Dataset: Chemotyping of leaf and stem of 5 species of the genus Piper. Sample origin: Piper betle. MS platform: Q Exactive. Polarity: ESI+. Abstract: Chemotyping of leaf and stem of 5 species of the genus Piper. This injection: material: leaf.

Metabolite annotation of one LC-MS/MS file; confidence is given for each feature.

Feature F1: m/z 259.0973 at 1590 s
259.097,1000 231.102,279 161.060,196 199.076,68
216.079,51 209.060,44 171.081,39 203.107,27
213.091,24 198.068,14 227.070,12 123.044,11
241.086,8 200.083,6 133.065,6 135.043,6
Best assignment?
Level 2: Yangonin | C15H14O4 | [M+H]+ | COc1ccc(C=Cc2cc(OC)cc(=O)o2)cc1.
Fragment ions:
  m/z 259.097 precursor
  m/z 241.086 C15H13O3+ loss of H2O
  m/z 231.102 C14H15O3+ loss of CO
  m/z 227.070 C14H11O3+ loss of CH4O
  m/z 216.079 C13H12O3+•
  m/z 213.091 C14H13O2+ loss of CH2O2
  m/z 209.060 C14H9O2+ loss of CH6O2
  m/z 203.107 C13H15O2+ loss of C2O2
  m/z 199.076 C13H11O2+ loss of C2H4O2
  m/z 171.081 C12H11O+ loss of C3H4O3
  m/z 161.060 C10H9O2+ loss of C5H6O2
  m/z 135.043 C8H7O2+
  m/z 133.065 C9H9O+ (piece *C=Cc1ccc(OC)cc1)
  m/z 123.044 C7H7O2+

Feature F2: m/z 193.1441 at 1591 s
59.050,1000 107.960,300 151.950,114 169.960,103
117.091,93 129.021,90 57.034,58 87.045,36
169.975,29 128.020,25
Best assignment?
Likely formula C9H20O4 ([M+H]+, ion C9H21O4+).
Possible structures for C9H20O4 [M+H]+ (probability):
  2-[2-(2-hydroxypropoxy)propoxy]propan-1-ol, CC(O)COC(C)COC(C)CO: 20%
  3-[3-(3-hydroxypropoxy)propoxy]propan-1-ol, OCCCOCCCOCCCO: 5%
  1-[2-(2-hydroxypropoxy)propoxy]propan-2-ol, CC(O)COCC(C)OCC(C)O: 3%
  none of these: 72%
Fragment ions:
  m/z 117.091 C6H13O2+ loss of C3H8O2
  m/z 59.050 C3H7O+
  m/z 57.034 C3H5O+

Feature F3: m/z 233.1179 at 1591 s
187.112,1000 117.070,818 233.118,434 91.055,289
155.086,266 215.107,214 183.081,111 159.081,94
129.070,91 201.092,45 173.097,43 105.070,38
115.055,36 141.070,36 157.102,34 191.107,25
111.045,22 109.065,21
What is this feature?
Neutral formula C14H16O3 ([M+H]+); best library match Dihydrokavain, SMILES COC1=CC(=O)OC(CCc2ccccc2)C1.
Fragment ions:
  m/z 233.118 precursor
  m/z 215.107 C14H15O2+ loss of H2O
  m/z 201.092 C13H13O2+ loss of CH4O
  m/z 191.107 C12H15O2+ loss of C2H2O
  m/z 187.112 C13H15O+ loss of CH2O2
  m/z 183.081 C13H11O+ loss of CH6O2
  m/z 173.097 C12H13O+ loss of C2H4O2
  m/z 159.081 C11H11O+ loss of C3H6O2
  m/z 157.102 C12H13+ loss of C2H4O3
  m/z 155.086 C12H11+ loss of C2H6O3
  m/z 141.070 C11H9+ loss of C3H8O3
  m/z 129.070 C10H9+
  m/z 117.070 C9H9+
  m/z 115.055 C9H7+
  m/z 111.045 C6H7O2+
  m/z 109.065 C7H9O+
  m/z 105.070 C8H9+ (piece *CCc1ccccc1)
  m/z 91.055 C7H7+ benzyl/tropylium

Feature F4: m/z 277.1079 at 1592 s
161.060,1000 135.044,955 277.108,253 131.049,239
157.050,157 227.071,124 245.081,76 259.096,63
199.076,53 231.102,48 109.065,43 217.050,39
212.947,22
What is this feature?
Level 2: 7,8-dihydromethysticin | C15H16O5 | [M+H]+ | COC1=CC(=O)OC(CCc2ccc3c(c2)OCO3)C1.
Fragment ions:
  m/z 277.108 precursor
  m/z 259.096 C15H15O4+ loss of H2O
  m/z 245.081 C14H13O4+ loss of CH4O
  m/z 231.102 C14H15O3+ loss of CH2O2
  m/z 227.071 C14H11O3+ loss of CH6O2
  m/z 217.050 C12H9O4+ loss of C3H8O
  m/z 199.076 C13H11O2+ loss of C2H6O3
  m/z 161.060 C10H9O2+
  m/z 135.044 C8H7O2+ methylenedioxybenzyl or methoxybenzoyl
  m/z 131.049 C9H7O+
  m/z 109.065 C7H9O+

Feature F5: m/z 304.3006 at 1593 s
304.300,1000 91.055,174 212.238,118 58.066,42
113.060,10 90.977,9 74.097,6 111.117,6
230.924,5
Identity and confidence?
Benzododecinium, CCCCCCCCCCCC[N+](C)(C)Cc1ccccc1 or a close isomer (C21H38N, [M]+).
Possible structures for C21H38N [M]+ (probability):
  Benzododecinium, CCCCCCCCCCCC[N+](C)(C)Cc1ccccc1: 97%
  none of these: 3%
Fragment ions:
  m/z 304.300 precursor
  m/z 212.238 C14H30N+ loss of C7H8
  m/z 91.055 C7H7+
  m/z 58.066 C3H8N+

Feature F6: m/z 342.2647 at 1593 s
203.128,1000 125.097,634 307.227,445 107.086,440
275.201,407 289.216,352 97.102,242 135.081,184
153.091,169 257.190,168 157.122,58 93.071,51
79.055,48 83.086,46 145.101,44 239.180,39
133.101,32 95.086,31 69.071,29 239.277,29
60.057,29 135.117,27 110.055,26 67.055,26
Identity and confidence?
Ion formula C19H36NO4+; adduct and structure open.
Fragment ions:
  m/z 307.227 C19H31O3+ loss of H2O + NH3
  m/z 289.216 C19H29O2+ loss of 2 H2O + NH3
  m/z 275.201 C18H27O2+ loss of CH9NO2
  m/z 257.190 C18H25O+ loss of CH11NO3
  m/z 203.128 C10H19O4+
  m/z 157.122 C9H17O2+
  m/z 153.091 C9H13O2+
  m/z 145.101 C11H13+
  m/z 135.081 C9H11O+
  m/z 125.097 C8H13O+
  m/z 107.086 C8H11+
  m/z 97.102 C7H13+
  m/z 93.071 C7H9+
  m/z 83.086 C6H11+
  m/z 79.055 C6H7+

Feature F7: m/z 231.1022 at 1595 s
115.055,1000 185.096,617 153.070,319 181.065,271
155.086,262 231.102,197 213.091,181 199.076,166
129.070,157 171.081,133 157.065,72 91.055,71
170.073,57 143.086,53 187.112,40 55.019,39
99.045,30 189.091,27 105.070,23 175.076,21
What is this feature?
[M+H]+ of Kawain (C14H14O3); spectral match. COC1=CC(=O)OC(C=Cc2ccccc2)C1.
Fragment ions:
  m/z 231.102 precursor
  m/z 213.091 C14H13O2+ loss of H2O
  m/z 199.076 C13H11O2+ loss of CH4O
  m/z 189.091 C12H13O2+ loss of C2H2O
  m/z 187.112 C13H15O+ loss of CO2
  m/z 185.096 C13H13O+ loss of CH2O2
  m/z 181.065 C13H9O+ loss of CH6O2
  m/z 175.076 C11H11O2+ loss of C3H4O
  m/z 171.081 C12H11O+ loss of C2H4O2
  m/z 157.065 C11H9O+ loss of C3H6O2
  m/z 155.086 C12H11+ loss of C2H4O3
  m/z 153.070 C12H9+ loss of C2H6O3
  m/z 143.086 C11H11+ loss of C3H4O3
  m/z 129.070 C10H9+
  m/z 115.055 C9H7+
  m/z 99.045 C5H7O2+
  m/z 91.055 C7H7+ benzyl/tropylium
  m/z 55.019 C3H3O+

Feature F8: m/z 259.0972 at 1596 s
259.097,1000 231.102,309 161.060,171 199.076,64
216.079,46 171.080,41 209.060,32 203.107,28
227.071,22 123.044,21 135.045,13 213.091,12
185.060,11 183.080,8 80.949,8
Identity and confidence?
Putatively Yangonin (C15H14O4, [M+H]+): c1cc(C=Cc2cc(OC)cc(=O)o2)ccc1OC.
Fragment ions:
  m/z 259.097 precursor
  m/z 231.102 C14H15O3+ loss of CO
  m/z 227.071 C14H11O3+ loss of CH4O
  m/z 216.079 C13H12O3+•
  m/z 213.091 C14H13O2+ loss of CH2O2
  m/z 209.060 C14H9O2+ loss of CH6O2
  m/z 203.107 C13H15O2+ loss of C2O2
  m/z 199.076 C13H11O2+ loss of C2H4O2
  m/z 185.060 C12H9O2+ loss of C3H6O2
  m/z 183.080 C13H11O+ loss of C2H4O3
  m/z 171.080 C12H11O+ loss of C3H4O3
  m/z 161.060 C10H9O2+ loss of C5H6O2
  m/z 135.045 C8H7O2+
  m/z 123.044 C7H7O2+

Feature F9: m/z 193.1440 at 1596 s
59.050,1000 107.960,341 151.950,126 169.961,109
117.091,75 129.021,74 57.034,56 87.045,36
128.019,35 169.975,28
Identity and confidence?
Likely formula C9H20O4 ([M+H]+, ion C9H21O4+).
Possible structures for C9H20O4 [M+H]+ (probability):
  2-[2-(2-hydroxypropoxy)propoxy]propan-1-ol, CC(O)COC(C)COC(C)CO: 20%
  3-[3-(3-hydroxypropoxy)propoxy]propan-1-ol, OCCCOCCCOCCCO: 5%
  1-[2-(2-hydroxypropoxy)propoxy]propan-2-ol, CC(O)COCC(C)OCC(C)O: 3%
  none of these: 72%
Fragment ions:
  m/z 117.091 C6H13O2+ loss of C3H8O2
  m/z 59.050 C3H7O+
  m/z 57.034 C3H5O+

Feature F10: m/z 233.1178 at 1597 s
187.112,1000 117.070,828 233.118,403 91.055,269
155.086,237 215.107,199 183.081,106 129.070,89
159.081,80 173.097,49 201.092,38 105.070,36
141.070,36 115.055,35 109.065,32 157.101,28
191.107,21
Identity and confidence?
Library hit: Dihydrokavain; C14H16O3; [M+H]+; COC1=CC(=O)OC(CCc2ccccc2)C1.
Fragment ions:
  m/z 233.118 precursor
  m/z 215.107 C14H15O2+ loss of H2O
  m/z 201.092 C13H13O2+ loss of CH4O
  m/z 191.107 C12H15O2+ loss of C2H2O
  m/z 187.112 C13H15O+ loss of CH2O2
  m/z 183.081 C13H11O+ loss of CH6O2
  m/z 173.097 C12H13O+ loss of C2H4O2
  m/z 159.081 C11H11O+ loss of C3H6O2
  m/z 157.101 C12H13+ loss of C2H4O3
  m/z 155.086 C12H11+ loss of C2H6O3
  m/z 141.070 C11H9+ loss of C3H8O3
  m/z 129.070 C10H9+
  m/z 117.070 C9H9+
  m/z 115.055 C9H7+
  m/z 109.065 C7H9O+
  m/z 105.070 C8H9+ (piece *CCc1ccccc1)
  m/z 91.055 C7H7+ benzyl/tropylium

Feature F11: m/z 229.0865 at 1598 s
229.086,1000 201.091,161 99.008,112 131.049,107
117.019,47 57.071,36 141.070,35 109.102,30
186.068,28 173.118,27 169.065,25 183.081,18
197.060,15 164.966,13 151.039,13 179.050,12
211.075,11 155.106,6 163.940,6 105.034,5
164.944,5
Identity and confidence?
Tentative: Desmethoxyyangonin (C14H12O3, [M+H]+), COc1cc(C=Cc2ccccc2)oc(=O)c1, or a close isomer.
Fragment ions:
  m/z 229.086 precursor
  m/z 211.075 C14H11O2+ loss of H2O
  m/z 201.091 C13H13O2+ loss of CO
  m/z 197.060 C13H9O2+ loss of CH4O
  m/z 186.068 C12H10O2+•
  m/z 183.081 C13H11O+ loss of CH2O2
  m/z 179.050 C13H7O+ loss of CH6O2
  m/z 169.065 C12H9O+ loss of C2H4O2
  m/z 141.070 C11H9+ loss of C3H4O3
  m/z 131.049 C9H7O+ loss of C5H6O2

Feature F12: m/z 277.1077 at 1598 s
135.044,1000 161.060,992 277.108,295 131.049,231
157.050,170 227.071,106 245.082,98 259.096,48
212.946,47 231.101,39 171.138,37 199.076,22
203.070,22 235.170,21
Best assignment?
[M+H]+, C15H16O5, COC1=CC(=O)OC(CCc2ccc3c(c2)OCO3)C1, 7,8-dihydromethysticin [level 2].
Fragment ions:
  m/z 277.108 precursor
  m/z 259.096 C15H15O4+ loss of H2O
  m/z 245.082 C14H13O4+ loss of CH4O
  m/z 231.101 C14H15O3+ loss of CH2O2
  m/z 227.071 C14H11O3+ loss of CH6O2
  m/z 203.070 C12H11O3+ loss of C3H6O2
  m/z 199.076 C13H11O2+ loss of C2H6O3
  m/z 161.060 C10H9O2+
  m/z 135.044 C8H7O2+ methylenedioxybenzyl or methoxybenzoyl
  m/z 131.049 C9H7O+

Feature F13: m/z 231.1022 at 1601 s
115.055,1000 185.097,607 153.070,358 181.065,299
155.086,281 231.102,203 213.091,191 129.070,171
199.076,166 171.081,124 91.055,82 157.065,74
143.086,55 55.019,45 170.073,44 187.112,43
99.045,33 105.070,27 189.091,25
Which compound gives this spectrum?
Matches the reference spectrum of Kawain. Formula C14H14O3, ion [M+H]+, structure C1(C=Cc2ccccc2)CC(OC)=CC(=O)O1.
Fragment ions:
  m/z 231.102 precursor
  m/z 213.091 C14H13O2+ loss of H2O
  m/z 199.076 C13H11O2+ loss of CH4O
  m/z 189.091 C12H13O2+ loss of C2H2O
  m/z 187.112 C13H15O+ loss of CO2
  m/z 185.097 C13H13O+ loss of CH2O2
  m/z 181.065 C13H9O+ loss of CH6O2
  m/z 171.081 C12H11O+ loss of C2H4O2
  m/z 157.065 C11H9O+ loss of C3H6O2
  m/z 155.086 C12H11+ loss of C2H4O3
  m/z 153.070 C12H9+ loss of C2H6O3
  m/z 143.086 C11H11+ loss of C3H4O3
  m/z 129.070 C10H9+
  m/z 115.055 C9H7+
  m/z 99.045 C5H7O2+
  m/z 91.055 C7H7+ benzyl/tropylium
  m/z 55.019 C3H3O+

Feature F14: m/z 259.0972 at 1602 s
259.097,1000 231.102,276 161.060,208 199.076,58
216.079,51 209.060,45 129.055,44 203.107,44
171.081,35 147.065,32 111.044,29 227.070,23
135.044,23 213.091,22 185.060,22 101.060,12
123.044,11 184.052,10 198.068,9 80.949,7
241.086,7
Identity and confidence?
Level 2: Yangonin | C15H14O4 | [M+H]+ | COc1ccc(C=Cc2cc(OC)cc(=O)o2)cc1.
Fragment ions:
  m/z 259.097 precursor
  m/z 241.086 C15H13O3+ loss of H2O
  m/z 231.102 C14H15O3+ loss of CO
  m/z 227.070 C14H11O3+ loss of CH4O
  m/z 216.079 C13H12O3+•
  m/z 213.091 C14H13O2+ loss of CH2O2
  m/z 209.060 C14H9O2+ loss of CH6O2
  m/z 203.107 C13H15O2+ loss of C2O2
  m/z 199.076 C13H11O2+ loss of C2H4O2
  m/z 185.060 C12H9O2+ loss of C3H6O2
  m/z 171.081 C12H11O+ loss of C3H4O3
  m/z 161.060 C10H9O2+ loss of C5H6O2
  m/z 135.044 C8H7O2+
  m/z 123.044 C7H7O2+

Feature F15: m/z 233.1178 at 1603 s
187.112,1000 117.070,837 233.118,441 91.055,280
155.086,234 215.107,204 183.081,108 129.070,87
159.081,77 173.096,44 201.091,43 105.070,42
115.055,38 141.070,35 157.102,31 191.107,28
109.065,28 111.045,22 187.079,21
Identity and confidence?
Level 2: Dihydrokavain | C14H16O3 | [M+H]+ | COC1=CC(=O)OC(CCc2ccccc2)C1.
Fragment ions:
  m/z 233.118 precursor
  m/z 215.107 C14H15O2+ loss of H2O
  m/z 201.091 C13H13O2+ loss of CH4O
  m/z 191.107 C12H15O2+ loss of C2H2O
  m/z 187.112 C13H15O+ loss of CH2O2
  m/z 183.081 C13H11O+ loss of CH6O2
  m/z 173.096 C12H13O+ loss of C2H4O2
  m/z 159.081 C11H11O+ loss of C3H6O2
  m/z 157.102 C12H13+ loss of C2H4O3
  m/z 155.086 C12H11+ loss of C2H6O3
  m/z 141.070 C11H9+ loss of C3H8O3
  m/z 129.070 C10H9+
  m/z 117.070 C9H9+
  m/z 115.055 C9H7+
  m/z 111.045 C6H7O2+
  m/z 109.065 C7H9O+
  m/z 105.070 C8H9+ (piece *CCc1ccccc1)
  m/z 91.055 C7H7+ benzyl/tropylium

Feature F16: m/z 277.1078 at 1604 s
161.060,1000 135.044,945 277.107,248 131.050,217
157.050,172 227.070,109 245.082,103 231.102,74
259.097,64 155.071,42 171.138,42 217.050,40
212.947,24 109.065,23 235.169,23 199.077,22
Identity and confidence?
[M+H]+, C15H16O5, COC1=CC(=O)OC(CCc2ccc3c(c2)OCO3)C1, 7,8-dihydromethysticin [level 2].
Fragment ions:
  m/z 277.107 precursor
  m/z 259.097 C15H15O4+ loss of H2O
  m/z 245.082 C14H13O4+ loss of CH4O
  m/z 231.102 C14H15O3+ loss of CH2O2
  m/z 227.070 C14H11O3+ loss of CH6O2
  m/z 217.050 C12H9O4+ loss of C3H8O
  m/z 199.077 C13H11O2+ loss of C2H6O3
  m/z 161.060 C10H9O2+
  m/z 155.071 C8H11O3+ (piece *CCC1CC(OC)=CC(=O)O1)
  m/z 135.044 C8H7O2+ methylenedioxybenzyl or methoxybenzoyl
  m/z 131.050 C9H7O+
  m/z 109.065 C7H9O+

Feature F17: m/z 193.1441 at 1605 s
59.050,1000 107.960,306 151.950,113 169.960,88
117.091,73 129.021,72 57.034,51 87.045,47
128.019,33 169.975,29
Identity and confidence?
Likely formula C9H20O4 ([M+H]+, ion C9H21O4+). Class: Organooxygen compounds.
Possible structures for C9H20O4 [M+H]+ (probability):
  2-[2-(2-hydroxypropoxy)propoxy]propan-1-ol, CC(O)COC(C)COC(C)CO: 20%
  3-[3-(3-hydroxypropoxy)propoxy]propan-1-ol, OCCCOCCCOCCCO: 5%
  1-[2-(2-hydroxypropoxy)propoxy]propan-2-ol, CC(O)COCC(C)OCC(C)O: 3%
  none of these: 72%
Fragment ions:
  m/z 117.091 C6H13O2+ loss of C3H8O2
  m/z 87.045 C4H7O2+
  m/z 59.050 C3H7O+
  m/z 57.034 C3H5O+

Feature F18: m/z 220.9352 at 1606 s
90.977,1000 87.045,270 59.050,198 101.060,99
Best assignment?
No confident match or formula.
